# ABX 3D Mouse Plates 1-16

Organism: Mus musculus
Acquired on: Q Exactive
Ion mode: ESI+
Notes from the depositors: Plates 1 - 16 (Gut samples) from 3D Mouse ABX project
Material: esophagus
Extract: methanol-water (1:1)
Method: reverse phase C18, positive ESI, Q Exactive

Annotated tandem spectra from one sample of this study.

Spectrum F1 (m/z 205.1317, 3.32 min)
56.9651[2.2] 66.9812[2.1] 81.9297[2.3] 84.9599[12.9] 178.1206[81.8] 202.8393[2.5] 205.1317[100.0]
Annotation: Composition C10H18N2NaO+; not identified further.
Fragment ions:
- m/z 178.1206 C9H17NNaO+ loss of HCN
- m/z 205.1317 precursor

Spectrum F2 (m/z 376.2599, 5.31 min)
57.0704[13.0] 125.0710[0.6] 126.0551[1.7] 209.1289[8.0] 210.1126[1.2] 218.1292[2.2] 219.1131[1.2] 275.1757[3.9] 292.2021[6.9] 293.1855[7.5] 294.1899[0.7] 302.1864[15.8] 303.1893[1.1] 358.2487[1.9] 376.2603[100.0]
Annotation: Composition C21H34N3O3+; not identified further.
Fragment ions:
- m/z 57.0704 C4H9+
- m/z 126.0551 C6H8NO2+
- m/z 209.1289 C11H17N2O2+
- m/z 210.1126 C11H16NO3+
- m/z 218.1292 C12H16N3O+
- m/z 219.1131 C12H15N2O2+
- m/z 275.1757 C16H23N2O2+
- m/z 292.2021 C16H26N3O2+ loss of C5H8O
- m/z 293.1855 C16H25N2O3+ loss of C5H9N
- m/z 302.1864 C17H24N3O2+ loss of C4H10O
- m/z 358.2487 C21H32N3O2+ loss of H2O
- m/z 376.2603 precursor

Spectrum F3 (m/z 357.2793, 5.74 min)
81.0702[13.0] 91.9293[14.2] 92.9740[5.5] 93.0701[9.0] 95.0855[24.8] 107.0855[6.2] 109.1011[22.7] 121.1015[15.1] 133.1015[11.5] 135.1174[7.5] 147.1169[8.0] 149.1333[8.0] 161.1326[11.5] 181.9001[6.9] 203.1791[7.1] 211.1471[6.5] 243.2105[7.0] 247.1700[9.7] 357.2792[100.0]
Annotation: Composition C24H37O2+; not identified further. Class: Steroids and steroid derivatives.
Fragment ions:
- m/z 81.0702 C6H9+
- m/z 93.0701 C7H9+
- m/z 95.0855 C7H11+
- m/z 107.0855 C8H11+
- m/z 109.1011 C8H13+
- m/z 121.1015 C9H13+
- m/z 133.1015 C10H13+
- m/z 135.1174 C10H15+
- m/z 147.1169 C11H15+
- m/z 149.1333 C11H17+
- m/z 161.1326 C12H17+
- m/z 203.1791 C15H23+
- m/z 243.2105 C18H27+
- m/z 247.1700 C16H23O2+
- m/z 357.2792 precursor

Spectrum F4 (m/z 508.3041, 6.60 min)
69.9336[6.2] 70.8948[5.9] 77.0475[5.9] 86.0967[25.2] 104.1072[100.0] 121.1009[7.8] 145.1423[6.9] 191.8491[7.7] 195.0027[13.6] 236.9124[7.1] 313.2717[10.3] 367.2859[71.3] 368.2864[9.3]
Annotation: Composition C24H47NO8P+; not identified further. Class: Glycerophospholipids.
Fragment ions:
- m/z 86.0967 C5H12N+
- m/z 104.1072 C5H14NO+
- m/z 121.1009 C9H13+
- m/z 367.2859 C22H39O4+

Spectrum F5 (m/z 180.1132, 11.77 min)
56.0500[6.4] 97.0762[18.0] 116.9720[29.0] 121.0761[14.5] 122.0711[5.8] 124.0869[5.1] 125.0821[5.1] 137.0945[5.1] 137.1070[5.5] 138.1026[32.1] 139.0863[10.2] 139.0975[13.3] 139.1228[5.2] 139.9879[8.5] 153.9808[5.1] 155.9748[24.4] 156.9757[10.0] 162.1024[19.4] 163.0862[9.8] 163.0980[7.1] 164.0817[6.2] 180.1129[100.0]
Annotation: Composition C9H14N3O+; not identified further.
Fragment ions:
- m/z 56.0500 C3H6N+
- m/z 97.0762 C5H9N2+ loss of C4H5NO
- m/z 121.0761 C7H9N2+ loss of C2H5NO
- m/z 122.0711 C6H8N3+ loss of C3H6O
- m/z 124.0869 C6H10N3+ loss of C3H4O
- m/z 137.0945 C7H11N3+•
- m/z 137.1070 C8H13N2+ loss of HNCO
- m/z 138.1026 C7H12N3+ loss of C2H2O
- m/z 139.0863 C7H11N2O+ loss of C2H3N
- m/z 162.1024 C9H12N3+ loss of H2O
- m/z 163.0862 C9H11N2O+ loss of NH3
- m/z 164.0817 C8H10N3O+ loss of CH4
- m/z 180.1129 precursor
